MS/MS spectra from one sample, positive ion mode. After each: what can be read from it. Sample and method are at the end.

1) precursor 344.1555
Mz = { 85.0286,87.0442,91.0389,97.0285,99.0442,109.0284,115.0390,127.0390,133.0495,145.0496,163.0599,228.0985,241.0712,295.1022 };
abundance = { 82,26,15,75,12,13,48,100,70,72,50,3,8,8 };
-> C12H26NO10+; most likely C12H22O10 as [M+NH4]+. No structure assigned. Likely class: Organooxygen compounds. Estimated probability 1.00. Eluted at 52 s.
Annotated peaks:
m/z 295.1022 C11H19O9+
m/z 241.0712 C11H13O6+
m/z 163.0599 C6H11O5+
m/z 145.0496 C6H9O4+
m/z 133.0495 C5H9O4+
m/z 127.0390 C6H7O3+
m/z 115.0390 C5H7O3+
m/z 109.0284 C6H5O2+
m/z 99.0442 C5H7O2+
m/z 97.0285 C5H5O2+
m/z 91.0389 C3H7O3+
m/z 87.0442 C4H7O2+
m/z 85.0286 C4H5O2+

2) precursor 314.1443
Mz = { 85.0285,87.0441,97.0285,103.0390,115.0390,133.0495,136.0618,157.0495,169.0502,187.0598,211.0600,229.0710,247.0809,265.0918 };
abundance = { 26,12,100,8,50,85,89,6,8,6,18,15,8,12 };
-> C11H24NO9+; most likely C11H20O9 as [M+NH4]+. No structure assigned. Likely class: Organooxygen compounds. Estimated probability 0.96. Eluted at 53 s.
Annotated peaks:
m/z 265.0918 C10H17O8+
m/z 247.0809 C10H15O7+
m/z 229.0710 C10H13O6+
m/z 211.0600 C10H11O5+
m/z 187.0598 C8H11O5+
m/z 169.0502 C8H9O4+
m/z 157.0495 C7H9O4+
m/z 133.0495 C5H9O4+
m/z 115.0390 C5H7O3+
m/z 103.0390 C4H7O3+
m/z 97.0285 C5H5O2+
m/z 87.0441 C4H7O2+
m/z 85.0285 C4H5O2+

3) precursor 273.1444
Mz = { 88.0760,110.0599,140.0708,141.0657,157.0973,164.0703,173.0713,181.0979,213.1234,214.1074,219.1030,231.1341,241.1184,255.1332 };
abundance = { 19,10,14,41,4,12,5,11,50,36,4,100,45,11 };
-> Ion formula C12H21N2O5+; adduct and structure open. Estimated probability 0.99. Eluted at 127 s.
Annotated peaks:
m/z 255.1332 C12H19N2O4+
m/z 241.1184 C11H17N2O4+
m/z 231.1341 C10H19N2O4+
m/z 214.1074 C10H16NO4+
m/z 213.1234 C10H17N2O3+
m/z 181.0979 C9H13N2O2+
m/z 173.0713 C10H9N2O+
m/z 164.0703 C9H10NO2+
m/z 157.0973 C7H13N2O2+
m/z 141.0657 C6H9N2O2+
m/z 140.0708 C7H10NO2+
m/z 110.0599 C6H8NO+
m/z 88.0760 C4H10NO+

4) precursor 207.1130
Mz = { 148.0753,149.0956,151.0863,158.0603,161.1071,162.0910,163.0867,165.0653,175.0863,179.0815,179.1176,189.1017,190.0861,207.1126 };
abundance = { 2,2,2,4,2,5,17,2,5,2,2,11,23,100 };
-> Ion formula C11H15N2O2+; adduct and structure open. Estimated probability 0.99. Eluted at 141 s.
Annotated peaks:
m/z 207.1126 C11H15N2O2+ precursor
m/z 190.0861 C11H12NO2+
m/z 189.1017 C11H13N2O+
m/z 179.1176 C10H15N2O+
m/z 179.0815 C9H11N2O2+
m/z 175.0863 C10H11N2O+
m/z 165.0653 C8H9N2O2+
m/z 163.0867 C9H11N2O+
m/z 162.0910 C10H12NO+
m/z 161.1071 C10H13N2+
m/z 158.0603 C10H8NO+
m/z 151.0863 C8H11N2O+
m/z 149.0956 C10H13O+
m/z 148.0753 C9H10NO+

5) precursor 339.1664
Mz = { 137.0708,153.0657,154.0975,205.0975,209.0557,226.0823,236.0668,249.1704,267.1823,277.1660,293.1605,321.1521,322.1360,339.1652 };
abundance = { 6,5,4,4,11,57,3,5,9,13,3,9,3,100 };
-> Best ion formula, uncertain: C15H23N4O5+. Estimated probability 0.81. Eluted at 149 s.
Annotated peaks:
m/z 339.1652 C15H23N4O5+ precursor
m/z 293.1605 C14H21N4O3+
m/z 277.1660 C14H21N4O2+
m/z 267.1823 C13H23N4O2+
m/z 249.1704 C13H21N4O+
m/z 236.0668 C10H10N3O4+
m/z 226.0823 C9H12N3O4+
m/z 209.0557 C9H9N2O4+
m/z 205.0975 C11H13N2O2+
m/z 154.0975 C7H12N3O+
m/z 153.0657 C7H9N2O2+
m/z 137.0708 C7H9N2O+

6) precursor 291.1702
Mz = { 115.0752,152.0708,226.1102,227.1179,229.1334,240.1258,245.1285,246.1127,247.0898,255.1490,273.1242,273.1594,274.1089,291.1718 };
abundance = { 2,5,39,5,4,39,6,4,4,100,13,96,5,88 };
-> Ion formula C16H23N2O3+; adduct and structure open. Estimated probability 0.99. Eluted at 158 s.
Annotated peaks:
m/z 291.1718 C16H23N2O3+ precursor
m/z 273.1594 C16H21N2O2+
m/z 255.1490 C16H19N2O+
m/z 245.1285 C14H17N2O2+
m/z 240.1258 C15H16N2O+•
m/z 227.1179 C14H15N2O+
m/z 226.1102 C14H14N2O+•
m/z 152.0708 C8H10NO2+

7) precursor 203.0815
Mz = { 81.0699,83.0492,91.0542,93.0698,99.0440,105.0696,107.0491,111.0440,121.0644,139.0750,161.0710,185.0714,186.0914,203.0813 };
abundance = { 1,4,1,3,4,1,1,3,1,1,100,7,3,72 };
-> Ion formula C11H11N2O2+; adduct and structure open. Estimated probability 1.00. Eluted at 162 s.
Annotated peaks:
m/z 203.0813 C11H11N2O2+ precursor
m/z 185.0714 C11H9N2O+
m/z 161.0710 C9H9N2O+

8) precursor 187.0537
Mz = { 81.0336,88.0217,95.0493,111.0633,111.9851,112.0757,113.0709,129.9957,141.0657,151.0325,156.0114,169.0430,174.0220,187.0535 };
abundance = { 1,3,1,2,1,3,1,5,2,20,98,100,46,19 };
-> C7H11N2O2S+; most likely C7H10N2O2S as [M+H]+. No structure assigned. Likely class: Azoles. Estimated probability 0.99. Eluted at 165 s.
Annotated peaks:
m/z 187.0535 C7H11N2O2S+ precursor
m/z 169.0430 C7H9N2OS+
m/z 156.0114 C6H6NO2S+
m/z 151.0325 C7H7N2S+
m/z 129.9957 C4H4NO2S+
Candidates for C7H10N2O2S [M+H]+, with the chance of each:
47% 2-(1-hydroxyethyl)-N-methyl-1,3-thiazole-4-carboxamide, CNC(=O)c1csc(C(C)O)n1
53% none of these

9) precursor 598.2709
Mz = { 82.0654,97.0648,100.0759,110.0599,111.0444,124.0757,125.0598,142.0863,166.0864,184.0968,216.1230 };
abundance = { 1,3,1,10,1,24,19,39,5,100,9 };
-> Best ion formula, uncertain: C25H44NO15+. Estimated probability 0.54. Eluted at 166 s.
Annotated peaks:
m/z 216.1230 C10H18NO4+
m/z 184.0968 C9H14NO3+
m/z 166.0864 C9H12NO2+
m/z 142.0863 C7H12NO2+
m/z 125.0598 C7H9O2+
m/z 124.0757 C7H10NO+
m/z 110.0599 C6H8NO+

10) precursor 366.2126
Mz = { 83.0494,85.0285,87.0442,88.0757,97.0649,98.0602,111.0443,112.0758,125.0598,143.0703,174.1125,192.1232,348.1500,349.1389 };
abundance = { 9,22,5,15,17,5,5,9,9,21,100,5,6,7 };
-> C16H32NO8+; most likely C16H31NO8 as [M+H]+. No structure assigned. Likely class: Organooxygen compounds. Estimated probability 0.92. Eluted at 167 s.
Annotated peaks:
m/z 192.1232 C8H18NO4+
m/z 174.1125 C8H16NO3+
m/z 143.0703 C7H11O3+
m/z 125.0598 C7H9O2+
m/z 112.0758 C6H10NO+
m/z 111.0443 C6H7O2+
m/z 98.0602 C5H8NO+
m/z 97.0649 C6H9O+
m/z 88.0757 C4H10NO+
m/z 87.0442 C4H7O2+
m/z 85.0285 C4H5O2+
m/z 83.0494 C5H7O+
Candidates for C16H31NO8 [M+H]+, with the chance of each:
7% COC1C(OC2C(C)OC(O)C(O)C2N(C)C)OC(C)C(O)C1OC (in silico)
5% COC1C(O)OC(C)C(OC2OC(C)C(O)C(N(C)C)C2O)C1OC (in silico)
4% COC1C(C)OC(OC2C(C)OC(O)C(O)C2N(C)C)C(OC)C1O
84% none of these

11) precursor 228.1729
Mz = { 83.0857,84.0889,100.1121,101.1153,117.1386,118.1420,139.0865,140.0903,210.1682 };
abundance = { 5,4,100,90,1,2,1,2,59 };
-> Unassigned. Eluted at 172 s.

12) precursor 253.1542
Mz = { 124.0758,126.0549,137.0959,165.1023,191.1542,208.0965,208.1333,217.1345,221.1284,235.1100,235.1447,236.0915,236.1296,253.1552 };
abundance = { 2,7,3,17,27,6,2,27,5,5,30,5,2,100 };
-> Best formula C13H20N2O3 as [M+H]+; not identified further. Eluted at 175 s.
Annotated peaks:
m/z 253.1552 C13H21N2O3+ precursor
m/z 235.1447 C13H19N2O2+
m/z 221.1284 C12H17N2O2+
m/z 208.1333 C12H18NO2+
m/z 208.0965 C11H14NO3+
m/z 191.1542 C12H19N2+
m/z 165.1023 C9H13N2O+
m/z 137.0959 C9H13O+
m/z 126.0549 C6H8NO2+
m/z 124.0758 C7H10NO+

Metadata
Source given for the study: environmental samples
Acquired on: Q Exactive
Extract: solid phase extraction (PPL), methanol
Method: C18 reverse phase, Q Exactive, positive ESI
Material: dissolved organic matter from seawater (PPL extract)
Project: Lab ETNP 2017 and 2018
Keywords: DOM, marine metabolomes
Repository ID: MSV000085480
